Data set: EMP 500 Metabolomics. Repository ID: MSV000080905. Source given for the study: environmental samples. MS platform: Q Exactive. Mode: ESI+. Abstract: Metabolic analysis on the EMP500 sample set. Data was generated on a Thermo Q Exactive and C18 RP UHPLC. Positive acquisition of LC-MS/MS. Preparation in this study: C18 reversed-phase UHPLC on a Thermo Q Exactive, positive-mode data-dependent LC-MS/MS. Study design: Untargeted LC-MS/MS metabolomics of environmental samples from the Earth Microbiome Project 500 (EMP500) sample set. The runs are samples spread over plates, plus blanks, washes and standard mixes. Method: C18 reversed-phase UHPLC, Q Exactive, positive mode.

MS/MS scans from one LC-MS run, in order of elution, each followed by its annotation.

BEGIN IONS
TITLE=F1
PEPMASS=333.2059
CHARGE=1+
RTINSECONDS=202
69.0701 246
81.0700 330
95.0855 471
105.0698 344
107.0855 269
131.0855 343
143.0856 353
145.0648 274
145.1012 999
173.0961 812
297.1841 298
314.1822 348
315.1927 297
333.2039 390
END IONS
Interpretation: Composition C20H29O4+; not identified further.
Fragment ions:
69.0701: C5H9+
81.0700: C6H9+
95.0855: C7H11+
105.0698: C8H9+
107.0855: C8H11+
143.0856: C11H11+ (loss of C9H18O4)
145.0648: C10H9O+ (loss of C10H20O3)
173.0961: C12H13O+ (loss of C8H16O3)
297.1841: C20H25O2+ (loss of 2 H2O)
333.2039: C20H29O4+ precursor

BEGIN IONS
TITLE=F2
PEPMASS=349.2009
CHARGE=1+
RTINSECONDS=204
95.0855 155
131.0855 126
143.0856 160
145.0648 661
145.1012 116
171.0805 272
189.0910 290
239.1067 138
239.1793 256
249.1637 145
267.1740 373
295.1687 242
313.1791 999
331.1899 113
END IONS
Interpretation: Composition C20H29O5+; not identified further.
Fragment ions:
95.0855: C7H11+
143.0856: C11H11+
145.0648: C10H9O+
171.0805: C12H11O+ (loss of C8H18O4)
189.0910: C12H13O2+ (loss of C8H16O3)
239.1793: C18H23+ (loss of C2H6O5)
249.1637: C19H21+ (loss of CH8O5)
267.1740: C19H23O+ (loss of CH6O4)
295.1687: C20H23O2+ (loss of 3 H2O)
313.1791: C20H25O3+ (loss of 2 H2O)
331.1899: C20H27O4+ (loss of H2O)

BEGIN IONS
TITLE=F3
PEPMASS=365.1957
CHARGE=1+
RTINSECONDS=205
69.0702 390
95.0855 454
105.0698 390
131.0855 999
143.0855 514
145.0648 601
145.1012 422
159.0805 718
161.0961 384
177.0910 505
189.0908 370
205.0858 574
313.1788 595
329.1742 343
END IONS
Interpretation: C20H29O6+; most likely C20H28O6 as [M+H]+. No structure assigned.
Fragment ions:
69.0702: C5H9+
95.0855: C7H11+
105.0698: C8H9+
143.0855: C11H11+
145.0648: C10H9O+
159.0805: C11H11O+
161.0961: C11H13O+
177.0910: C11H13O2+ (loss of C9H16O4)
189.0908: C12H13O2+ (loss of C8H16O4)
205.0858: C12H13O3+ (loss of C8H16O3)
329.1742: C20H25O4+ (loss of 2 H2O)

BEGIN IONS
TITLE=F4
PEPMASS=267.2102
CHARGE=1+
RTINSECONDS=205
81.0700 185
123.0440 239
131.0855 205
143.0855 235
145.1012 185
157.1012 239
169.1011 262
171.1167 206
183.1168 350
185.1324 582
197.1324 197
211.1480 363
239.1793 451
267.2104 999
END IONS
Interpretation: Composition C20H27+; not identified further.
Fragment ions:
81.0700: C6H9+ (loss of C14H18)
143.0855: C11H11+ (loss of C9H16)
157.1012: C12H13+ (loss of C8H14)
169.1011: C13H13+ (loss of C7H14)
171.1167: C13H15+ (loss of C7H12)
183.1168: C14H15+ (loss of C6H12)
185.1324: C14H17+ (loss of C6H10)
197.1324: C15H17+ (loss of C5H10)
211.1480: C16H19+ (loss of C4H8)
239.1793: C18H23+ (loss of C2H4)
267.2104: C20H27+ precursor

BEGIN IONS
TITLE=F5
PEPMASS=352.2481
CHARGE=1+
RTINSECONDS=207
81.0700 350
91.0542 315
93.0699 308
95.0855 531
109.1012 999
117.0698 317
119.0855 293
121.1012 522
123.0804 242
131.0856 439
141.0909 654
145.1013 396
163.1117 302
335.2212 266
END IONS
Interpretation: C20H34NO4+; most likely C20H30O4 as [M+NH4]+. No structure assigned.
Fragment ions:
81.0700: C6H9+
91.0542: C7H7+
93.0699: C7H9+
95.0855: C7H11+
109.1012: C8H13+
117.0698: C9H9+
119.0855: C9H11+
121.1012: C9H13+
123.0804: C8H11O+
141.0909: C8H13O2+
163.1117: C11H15O+ (loss of C9H19NO3)
335.2212: C20H31O4+ (loss of NH3)

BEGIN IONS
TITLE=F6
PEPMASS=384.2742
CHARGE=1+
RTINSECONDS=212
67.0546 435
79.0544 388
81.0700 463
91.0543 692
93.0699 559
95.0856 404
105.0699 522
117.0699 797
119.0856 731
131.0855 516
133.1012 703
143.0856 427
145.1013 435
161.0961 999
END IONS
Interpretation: Composition C21H38NO5+; not identified further.
Fragment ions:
67.0546: C5H7+
79.0544: C6H7+
81.0700: C6H9+
91.0543: C7H7+
93.0699: C7H9+
95.0856: C7H11+
105.0699: C8H9+
117.0699: C9H9+
119.0856: C9H11+
133.1012: C10H13+
143.0856: C11H11+
161.0961: C11H13O+

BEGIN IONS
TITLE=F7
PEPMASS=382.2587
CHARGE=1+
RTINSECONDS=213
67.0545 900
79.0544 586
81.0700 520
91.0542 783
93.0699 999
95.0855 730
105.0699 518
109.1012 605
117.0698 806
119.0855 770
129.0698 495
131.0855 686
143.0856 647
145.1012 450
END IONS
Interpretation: Composition C21H36NO5+; not identified further.
Fragment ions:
67.0545: C5H7+
79.0544: C6H7+
81.0700: C6H9+
91.0542: C7H7+
93.0699: C7H9+
95.0855: C7H11+
105.0699: C8H9+
109.1012: C8H13+
117.0698: C9H9+
119.0855: C9H11+
129.0698: C10H9+
143.0856: C11H11+

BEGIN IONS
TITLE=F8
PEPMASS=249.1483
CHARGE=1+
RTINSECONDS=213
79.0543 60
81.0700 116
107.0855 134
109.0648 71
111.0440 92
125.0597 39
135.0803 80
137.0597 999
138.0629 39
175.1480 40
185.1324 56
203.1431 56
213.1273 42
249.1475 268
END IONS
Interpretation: Composition C15H21O3+; not identified further.
Fragment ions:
79.0543: C6H7+ (loss of C9H14O3)
81.0700: C6H9+ (loss of C9H12O3)
107.0855: C8H11+ (loss of C7H10O3)
109.0648: C7H9O+ (loss of C8H12O2)
111.0440: C6H7O2+ (loss of C9H14O)
135.0803: C9H11O+ (loss of C6H10O2)
137.0597: C8H9O2+ (loss of C7H12O)
185.1324: C14H17+ (loss of CH2O2 + H2O)
203.1431: C14H19O+ (loss of CH2O2)
213.1273: C15H17O+ (loss of 2 H2O)
249.1475: C15H21O3+ precursor

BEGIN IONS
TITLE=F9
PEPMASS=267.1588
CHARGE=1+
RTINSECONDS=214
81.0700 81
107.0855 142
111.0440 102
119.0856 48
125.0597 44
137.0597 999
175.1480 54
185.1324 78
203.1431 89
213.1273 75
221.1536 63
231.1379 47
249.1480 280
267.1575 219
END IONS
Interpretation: Composition C15H23O4+; not identified further.
Fragment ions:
81.0700: C6H9+ (loss of C9H14O4)
107.0855: C8H11+ (loss of C7H12O4)
111.0440: C6H7O2+ (loss of C9H16O2)
119.0856: C9H11+ (loss of C6H12O4)
125.0597: C7H9O2+ (loss of C8H14O2)
137.0597: C8H9O2+ (loss of C7H14O2)
175.1480: C13H19+ (loss of C2H4O4)
185.1324: C14H17+ (loss of CH6O4)
203.1431: C14H19O+ (loss of CH2O2 + H2O)
213.1273: C15H17O+ (loss of 3 H2O)
221.1536: C14H21O2+ (loss of CH2O2)
231.1379: C15H19O2+ (loss of 2 H2O)
249.1480: C15H21O3+ (loss of H2O)
267.1575: C15H23O4+ precursor

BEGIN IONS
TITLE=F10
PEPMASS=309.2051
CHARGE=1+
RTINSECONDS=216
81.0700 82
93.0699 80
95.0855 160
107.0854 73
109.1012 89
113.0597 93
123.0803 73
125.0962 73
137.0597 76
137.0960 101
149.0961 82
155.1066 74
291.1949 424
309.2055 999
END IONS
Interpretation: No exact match. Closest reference: FA 18:2;O3 ([M+H-2H2O]+ 293.2111), shifted by +15.9949 (+O). Ion formula C18H29O4+. Treat the relationship as a lead only.
Fragment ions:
81.0700: C6H9+
93.0699: C7H9+
95.0855: C7H11+
107.0854: C8H11+
109.1012: C8H13+
113.0597: C6H9O2+ (loss of C12H20O2)
123.0803: C8H11O+ (loss of C10H18O3)
125.0962: C8H13O+ (loss of C10H16O3)
137.0597: C8H9O2+ (loss of C10H20O2)
137.0960: C9H13O+ (loss of C9H16O3)
149.0961: C10H13O+ (loss of C8H16O3)
291.1949: C18H27O3+ (loss of H2O)
309.2055: C18H29O4+ precursor

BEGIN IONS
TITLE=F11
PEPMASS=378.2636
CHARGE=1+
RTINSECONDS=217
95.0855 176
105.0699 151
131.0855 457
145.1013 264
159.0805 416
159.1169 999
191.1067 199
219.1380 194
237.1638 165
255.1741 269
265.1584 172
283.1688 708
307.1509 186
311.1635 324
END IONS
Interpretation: C22H36NO4+; most likely C22H32O4 as [M+NH4]+. No structure assigned.
Fragment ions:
95.0855: C7H11+
105.0699: C8H9+
159.0805: C11H11O+
159.1169: C12H15+
191.1067: C12H15O2+ (loss of C10H21NO2)
219.1380: C14H19O2+ (loss of C8H17NO2)
265.1584: C19H21O+ (loss of C3H15NO3)
283.1688: C19H23O2+ (loss of C3H13NO2)

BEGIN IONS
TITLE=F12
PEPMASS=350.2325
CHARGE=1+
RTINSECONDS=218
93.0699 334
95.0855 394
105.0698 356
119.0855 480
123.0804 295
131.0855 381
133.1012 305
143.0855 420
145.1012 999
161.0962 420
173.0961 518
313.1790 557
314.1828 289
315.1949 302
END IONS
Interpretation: C20H32NO4+; most likely C20H28O4 as [M+NH4]+. No structure assigned.
Fragment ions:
93.0699: C7H9+
95.0855: C7H11+
105.0698: C8H9+
119.0855: C9H11+
123.0804: C8H11O+
133.1012: C10H13+
143.0855: C11H11+
161.0962: C11H13O+ (loss of C9H19NO3)
173.0961: C12H13O+ (loss of C8H19NO3)
315.1949: C20H27O3+ (loss of H2O + NH3)

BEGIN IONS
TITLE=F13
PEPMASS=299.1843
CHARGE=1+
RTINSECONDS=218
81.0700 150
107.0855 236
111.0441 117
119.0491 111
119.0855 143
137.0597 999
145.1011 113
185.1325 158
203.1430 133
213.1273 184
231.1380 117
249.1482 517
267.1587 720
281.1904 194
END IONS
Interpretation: C16H27O5+; most likely C16H26O5 as [M+H]+. No structure assigned.
Possible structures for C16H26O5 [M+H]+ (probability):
9-(2-methoxy-3,4-dimethyl-5-oxofuran-2-yl)nonanoic acid, COC1(CCCCCCCCC(=O)O)OC(=O)C(C)=C1C (in silico) (13%)
not listed (87%)
Fragment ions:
81.0700: C6H9+
107.0855: C8H11+ (loss of C8H16O5)
111.0441: C6H7O2+ (loss of C10H20O3)
119.0491: C8H7O+ (loss of C8H20O4)
119.0855: C9H11+ (loss of C7H16O5)
137.0597: C8H9O2+ (loss of C8H18O3)
185.1325: C14H17+ (loss of C2H10O5)
203.1430: C14H19O+ (loss of C2H8O4)
213.1273: C15H17O+ (loss of CH10O4)
231.1380: C15H19O2+ (loss of CH8O3)
249.1482: C15H21O3+ (loss of CH6O2)
267.1587: C15H23O4+ (loss of CH4O)

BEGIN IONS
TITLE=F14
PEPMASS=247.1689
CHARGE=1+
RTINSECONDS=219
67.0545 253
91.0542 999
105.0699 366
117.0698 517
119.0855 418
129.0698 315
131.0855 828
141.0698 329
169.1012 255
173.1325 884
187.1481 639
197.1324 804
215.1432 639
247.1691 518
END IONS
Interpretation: Composition C16H23O2+; not identified further.
Fragment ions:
67.0545: C5H7+ (loss of C11H16O2)
91.0542: C7H7+ (loss of C9H16O2)
105.0699: C8H9+ (loss of C8H14O2)
117.0698: C9H9+ (loss of C7H14O2)
119.0855: C9H11+ (loss of C7H12O2)
129.0698: C10H9+ (loss of C6H14O2)
169.1012: C13H13+ (loss of C3H10O2)
173.1325: C13H17+ (loss of C3H6O2)
187.1481: C14H19+ (loss of C2H4O2)
197.1324: C15H17+ (loss of CH6O2)
215.1432: C15H19O+ (loss of CH4O)
247.1691: C16H23O2+ precursor

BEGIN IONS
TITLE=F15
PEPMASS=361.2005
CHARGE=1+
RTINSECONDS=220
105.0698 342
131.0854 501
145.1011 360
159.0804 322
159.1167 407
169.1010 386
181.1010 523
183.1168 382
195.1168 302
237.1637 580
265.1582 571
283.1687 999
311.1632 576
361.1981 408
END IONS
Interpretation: Composition C21H29O5+; not identified further.
Fragment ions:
105.0698: C8H9+
159.0804: C11H11O+
159.1167: C12H15+
169.1010: C13H13+ (loss of C8H16O5)
181.1010: C14H13+ (loss of C7H16O5)
183.1168: C14H15+ (loss of C7H14O5)
195.1168: C15H15+ (loss of C6H14O5)
237.1637: C18H21+ (loss of C3H8O5)
265.1582: C19H21O+ (loss of C2H8O4)
283.1687: C19H23O2+ (loss of C2H6O3)
311.1632: C20H23O3+ (loss of CH6O2)
361.1981: C21H29O5+ precursor

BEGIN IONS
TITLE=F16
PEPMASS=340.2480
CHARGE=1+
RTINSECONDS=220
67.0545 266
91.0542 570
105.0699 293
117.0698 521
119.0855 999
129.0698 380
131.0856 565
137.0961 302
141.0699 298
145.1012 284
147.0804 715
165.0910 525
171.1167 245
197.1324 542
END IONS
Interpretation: C19H34NO4+; most likely C19H30O4 as [M+NH4]+. No structure assigned.
Fragment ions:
67.0545: C5H7+
91.0542: C7H7+
105.0699: C8H9+
117.0698: C9H9+
119.0855: C9H11+
129.0698: C10H9+
137.0961: C9H13O+
141.0699: C11H9+ (loss of C8H25NO4)
147.0804: C10H11O+ (loss of C9H23NO3)
165.0910: C10H13O2+ (loss of C9H21NO2)
171.1167: C13H15+ (loss of C6H19NO4)

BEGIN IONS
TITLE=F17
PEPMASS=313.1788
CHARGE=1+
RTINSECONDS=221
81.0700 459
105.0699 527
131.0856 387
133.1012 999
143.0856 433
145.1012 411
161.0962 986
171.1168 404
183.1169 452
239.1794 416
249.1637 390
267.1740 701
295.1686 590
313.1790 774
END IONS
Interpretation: Composition C20H25O3+; not identified further. May be an in-source fragment of F12.
Fragment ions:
81.0700: C6H9+
105.0699: C8H9+
133.1012: C10H13+ (loss of C10H12O3)
143.0856: C11H11+ (loss of C9H14O3)
161.0962: C11H13O+ (loss of C9H12O2)
171.1168: C13H15+ (loss of C7H10O3)
183.1169: C14H15+ (loss of C6H10O3)
239.1794: C18H23+ (loss of C2H2O3)
249.1637: C19H21+ (loss of CH2O2 + H2O)
267.1740: C19H23O+ (loss of CH2O2)
295.1686: C20H23O2+ (loss of H2O)
313.1790: C20H25O3+ precursor

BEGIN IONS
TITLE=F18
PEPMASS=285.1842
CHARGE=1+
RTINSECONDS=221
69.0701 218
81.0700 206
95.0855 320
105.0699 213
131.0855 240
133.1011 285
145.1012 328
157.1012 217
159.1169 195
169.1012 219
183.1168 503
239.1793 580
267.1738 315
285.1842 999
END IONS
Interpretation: Composition C19H25O2+; not identified further.
Fragment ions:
69.0701: C5H9+
81.0700: C6H9+
95.0855: C7H11+ (loss of C12H14O2)
105.0699: C8H9+ (loss of C11H16O2)
133.1011: C10H13+ (loss of C9H12O2)
157.1012: C12H13+ (loss of C7H12O2)
159.1169: C12H15+ (loss of C7H10O2)
169.1012: C13H13+ (loss of C6H12O2)
183.1168: C14H15+ (loss of C5H10O2)
239.1793: C18H23+ (loss of CH2O2)
267.1738: C19H23O+ (loss of H2O)
285.1842: C19H25O2+ precursor

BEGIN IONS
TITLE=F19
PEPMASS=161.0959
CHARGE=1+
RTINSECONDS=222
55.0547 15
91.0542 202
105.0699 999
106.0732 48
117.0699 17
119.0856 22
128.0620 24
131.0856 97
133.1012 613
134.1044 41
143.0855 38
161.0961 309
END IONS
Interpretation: Composition C11H13O+; not identified further. Possibly an in-source product of F17.
Fragment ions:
91.0542: C7H7+ (loss of C4H6O)
105.0699: C8H9+ (loss of C3H4O)
133.1012: C10H13+ (loss of CO)
161.0961: C11H13O+ precursor

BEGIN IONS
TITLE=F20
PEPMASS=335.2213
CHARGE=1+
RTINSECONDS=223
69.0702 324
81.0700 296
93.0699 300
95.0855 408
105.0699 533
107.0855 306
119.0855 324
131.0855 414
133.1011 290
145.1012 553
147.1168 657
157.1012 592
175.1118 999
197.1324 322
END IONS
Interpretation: C20H31O4+; most likely C20H30O4 as [M+H]+. No structure assigned.
Fragment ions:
69.0702: C5H9+
81.0700: C6H9+
93.0699: C7H9+
95.0855: C7H11+
105.0699: C8H9+
107.0855: C8H11+
119.0855: C9H11+
133.1011: C10H13+
147.1168: C11H15+ (loss of C9H16O4)
157.1012: C12H13+ (loss of C8H18O4)
175.1118: C12H15O+ (loss of C8H16O3)

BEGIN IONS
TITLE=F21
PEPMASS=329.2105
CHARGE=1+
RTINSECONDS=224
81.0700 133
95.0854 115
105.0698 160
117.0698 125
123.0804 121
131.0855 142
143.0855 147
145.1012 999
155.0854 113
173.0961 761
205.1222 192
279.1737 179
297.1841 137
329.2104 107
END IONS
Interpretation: Composition C21H29O3+; not identified further.
Fragment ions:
81.0700: C6H9+
95.0854: C7H11+
105.0698: C8H9+
117.0698: C9H9+
123.0804: C8H11O+
143.0855: C11H11+ (loss of C10H18O3)
155.0854: C12H11+ (loss of C9H18O3)
173.0961: C12H13O+ (loss of C9H16O2)
205.1222: C13H17O2+ (loss of C8H12O)
279.1737: C20H23O+ (loss of CH6O2)
297.1841: C20H25O2+ (loss of CH4O)
329.2104: C21H29O3+ precursor

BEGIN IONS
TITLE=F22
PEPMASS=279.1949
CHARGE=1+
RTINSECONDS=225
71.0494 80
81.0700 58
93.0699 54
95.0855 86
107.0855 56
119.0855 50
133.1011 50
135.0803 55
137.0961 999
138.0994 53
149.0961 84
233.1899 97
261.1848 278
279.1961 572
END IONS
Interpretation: Composition C17H27O3+; not identified further.
Fragment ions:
71.0494: C4H7O+
81.0700: C6H9+ (loss of C11H18O3)
93.0699: C7H9+ (loss of C10H18O3)
95.0855: C7H11+ (loss of C10H16O3)
107.0855: C8H11+ (loss of C9H16O3)
119.0855: C9H11+ (loss of C8H16O3)
133.1011: C10H13+ (loss of C7H14O3)
135.0803: C9H11O+ (loss of C8H16O2)
137.0961: C9H13O+ (loss of C8H14O2)
149.0961: C10H13O+ (loss of C7H14O2)
233.1899: C16H25O+ (loss of CH2O2)
261.1848: C17H25O2+ (loss of H2O)
279.1961: C17H27O3+ precursor

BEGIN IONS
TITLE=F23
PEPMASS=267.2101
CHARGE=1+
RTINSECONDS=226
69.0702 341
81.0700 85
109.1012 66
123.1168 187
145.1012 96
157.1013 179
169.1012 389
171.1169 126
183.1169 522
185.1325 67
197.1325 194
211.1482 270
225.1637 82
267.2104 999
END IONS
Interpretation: Composition C20H27+; not identified further.
Fragment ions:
69.0702: C5H9+ (loss of C15H18)
81.0700: C6H9+ (loss of C14H18)
109.1012: C8H13+ (loss of C12H14)
123.1168: C9H15+ (loss of C11H12)
157.1013: C12H13+ (loss of C8H14)
169.1012: C13H13+ (loss of C7H14)
171.1169: C13H15+ (loss of C7H12)
183.1169: C14H15+ (loss of C6H12)
185.1325: C14H17+ (loss of C6H10)
197.1325: C15H17+ (loss of C5H10)
211.1482: C16H19+ (loss of C4H8)
225.1637: C17H21+ (loss of C3H6)
267.2104: C20H27+ precursor

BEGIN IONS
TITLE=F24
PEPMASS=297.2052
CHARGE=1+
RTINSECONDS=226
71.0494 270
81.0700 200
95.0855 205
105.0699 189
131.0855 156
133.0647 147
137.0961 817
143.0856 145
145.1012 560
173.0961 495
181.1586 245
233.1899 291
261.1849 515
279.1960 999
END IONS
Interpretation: Composition C17H29O4+; not identified further.
Fragment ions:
71.0494: C4H7O+
81.0700: C6H9+
95.0855: C7H11+
105.0699: C8H9+ (loss of C9H20O4)
133.0647: C9H9O+ (loss of C8H20O3)
137.0961: C9H13O+ (loss of C8H16O3)
143.0856: C11H11+ (loss of C6H18O4)
181.1586: C12H21O+ (loss of C5H8O3)
233.1899: C16H25O+ (loss of CH2O2 + H2O)
261.1849: C17H25O2+ (loss of 2 H2O)
279.1960: C17H27O3+ (loss of H2O)

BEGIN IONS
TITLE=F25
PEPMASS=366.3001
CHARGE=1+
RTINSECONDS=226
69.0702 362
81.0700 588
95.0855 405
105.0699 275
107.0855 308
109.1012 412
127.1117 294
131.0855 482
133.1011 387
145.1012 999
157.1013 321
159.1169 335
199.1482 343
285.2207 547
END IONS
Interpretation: C22H40NO3+; most likely C22H36O3 as [M+NH4]+. No structure assigned.
Fragment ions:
69.0702: C5H9+
81.0700: C6H9+
95.0855: C7H11+
105.0699: C8H9+
107.0855: C8H11+
109.1012: C8H13+
127.1117: C8H15O+
133.1011: C10H13+
157.1013: C12H13+
159.1169: C12H15+
199.1482: C15H19+ (loss of C7H21NO3)
285.2207: C20H29O+ (loss of C2H11NO2)

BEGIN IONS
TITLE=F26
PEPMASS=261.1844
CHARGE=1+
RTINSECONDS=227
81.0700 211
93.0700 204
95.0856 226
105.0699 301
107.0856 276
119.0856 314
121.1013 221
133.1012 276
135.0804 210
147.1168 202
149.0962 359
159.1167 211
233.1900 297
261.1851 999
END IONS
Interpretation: Composition C17H25O2+; not identified further. May be an in-source fragment of F22.
Fragment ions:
81.0700: C6H9+ (loss of C11H16O2)
93.0700: C7H9+ (loss of C10H16O2)
95.0856: C7H11+ (loss of C10H14O2)
105.0699: C8H9+ (loss of C9H16O2)
107.0856: C8H11+ (loss of C9H14O2)
119.0856: C9H11+ (loss of C8H14O2)
121.1013: C9H13+ (loss of C8H12O2)
133.1012: C10H13+ (loss of C7H12O2)
135.0804: C9H11O+ (loss of C8H14O)
147.1168: C11H15+ (loss of C6H10O2)
149.0962: C10H13O+ (loss of C7H12O)
159.1167: C12H15+ (loss of C5H10O2)
233.1900: C16H25O+ (loss of CO)
261.1851: C17H25O2+ precursor

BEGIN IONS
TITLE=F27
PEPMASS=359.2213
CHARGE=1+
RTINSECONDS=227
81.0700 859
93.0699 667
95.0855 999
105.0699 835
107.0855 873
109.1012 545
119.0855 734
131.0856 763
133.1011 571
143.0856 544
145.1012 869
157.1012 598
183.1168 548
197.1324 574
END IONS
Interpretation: Composition C22H31O4+; not identified further.
Fragment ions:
81.0700: C6H9+
93.0699: C7H9+
95.0855: C7H11+
105.0699: C8H9+
107.0855: C8H11+
109.1012: C8H13+
119.0855: C9H11+
133.1011: C10H13+
143.0856: C11H11+
157.1012: C12H13+
183.1168: C14H15+ (loss of C8H16O4)
197.1324: C15H17+ (loss of C7H14O4)

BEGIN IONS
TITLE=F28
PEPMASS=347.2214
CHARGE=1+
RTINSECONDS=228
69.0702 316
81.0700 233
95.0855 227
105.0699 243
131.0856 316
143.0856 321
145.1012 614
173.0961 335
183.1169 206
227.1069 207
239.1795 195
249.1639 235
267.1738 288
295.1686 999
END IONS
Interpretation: Composition C21H31O4+; not identified further.
Fragment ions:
69.0702: C5H9+
81.0700: C6H9+
95.0855: C7H11+
105.0699: C8H9+
143.0856: C11H11+
173.0961: C12H13O+ (loss of C9H18O3)
183.1169: C14H15+ (loss of C7H16O4)
239.1795: C18H23+ (loss of C3H8O4)
249.1639: C19H21+ (loss of C2H10O4)
267.1738: C19H23O+ (loss of C2H8O3)
295.1686: C20H23O2+ (loss of CH8O2)

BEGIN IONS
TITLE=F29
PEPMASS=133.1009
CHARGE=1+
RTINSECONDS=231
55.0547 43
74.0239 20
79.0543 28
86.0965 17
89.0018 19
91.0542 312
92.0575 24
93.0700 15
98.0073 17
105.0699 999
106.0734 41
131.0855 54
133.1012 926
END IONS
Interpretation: Composition C10H13+; not identified further.
Fragment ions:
55.0547: C4H7+ (loss of C6H6)
91.0542: C7H7+ (loss of C3H6)
105.0699: C8H9+ (loss of C2H4)
133.1012: C10H13+ precursor

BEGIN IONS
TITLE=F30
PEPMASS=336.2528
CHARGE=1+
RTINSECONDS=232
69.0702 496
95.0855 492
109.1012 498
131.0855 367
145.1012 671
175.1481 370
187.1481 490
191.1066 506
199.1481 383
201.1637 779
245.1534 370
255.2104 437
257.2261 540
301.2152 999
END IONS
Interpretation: C20H34NO3+; most likely C20H30O3 as [M+NH4]+. No structure assigned.
Fragment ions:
69.0702: C5H9+
95.0855: C7H11+
109.1012: C8H13+
175.1481: C13H19+ (loss of C7H15NO3)
187.1481: C14H19+ (loss of C6H15NO3)
191.1066: C12H15O2+ (loss of C8H19NO)
201.1637: C15H21+ (loss of C5H13NO3)
255.2104: C19H27+ (loss of CH7NO3)
257.2261: C19H29+ (loss of CH5NO3)
301.2152: C20H29O2+ (loss of H2O + NH3)

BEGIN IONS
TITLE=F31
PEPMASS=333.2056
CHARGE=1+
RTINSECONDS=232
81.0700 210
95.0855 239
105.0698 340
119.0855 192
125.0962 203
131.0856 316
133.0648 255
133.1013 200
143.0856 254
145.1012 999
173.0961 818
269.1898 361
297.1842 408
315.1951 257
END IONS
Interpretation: Composition C20H29O4+; not identified further.
Fragment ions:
81.0700: C6H9+
95.0855: C7H11+
105.0698: C8H9+
119.0855: C9H11+
125.0962: C8H13O+
133.0648: C9H9O+
133.1013: C10H13+
143.0856: C11H11+ (loss of C9H18O4)
173.0961: C12H13O+ (loss of C8H16O3)
269.1898: C19H25O+ (loss of CH2O2 + H2O)
297.1842: C20H25O2+ (loss of 2 H2O)
315.1951: C20H27O3+ (loss of H2O)

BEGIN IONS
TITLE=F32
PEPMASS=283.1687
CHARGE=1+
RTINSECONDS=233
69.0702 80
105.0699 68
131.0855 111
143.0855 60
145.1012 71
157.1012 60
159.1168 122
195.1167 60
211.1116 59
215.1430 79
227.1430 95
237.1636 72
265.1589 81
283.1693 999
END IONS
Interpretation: Composition C19H23O2+; not identified further.
Fragment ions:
69.0702: C5H9+
105.0699: C8H9+ (loss of C11H14O2)
143.0855: C11H11+ (loss of C8H12O2)
157.1012: C12H13+ (loss of C7H10O2)
159.1168: C12H15+ (loss of C7H8O2)
195.1167: C15H15+ (loss of C4H8O2)
211.1116: C15H15O+ (loss of C4H8O)
215.1430: C15H19O+ (loss of C4H4O)
227.1430: C16H19O+ (loss of C3H4O)
237.1636: C18H21+ (loss of CH2O2)
265.1589: C19H21O+ (loss of H2O)
283.1693: C19H23O2+ precursor

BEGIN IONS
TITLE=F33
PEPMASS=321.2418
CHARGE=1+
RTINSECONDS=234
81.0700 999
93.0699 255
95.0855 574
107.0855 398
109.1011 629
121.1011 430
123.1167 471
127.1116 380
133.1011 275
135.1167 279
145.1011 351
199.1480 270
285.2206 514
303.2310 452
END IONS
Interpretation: Composition C20H33O3+; not identified further.
Fragment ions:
81.0700: C6H9+
93.0699: C7H9+
95.0855: C7H11+
107.0855: C8H11+
109.1011: C8H13+
121.1011: C9H13+
123.1167: C9H15+ (loss of C11H18O3)
127.1116: C8H15O+ (loss of C12H18O2)
133.1011: C10H13+ (loss of C10H20O3)
135.1167: C10H15+ (loss of C10H18O3)
285.2206: C20H29O+ (loss of 2 H2O)
303.2310: C20H31O2+ (loss of H2O)
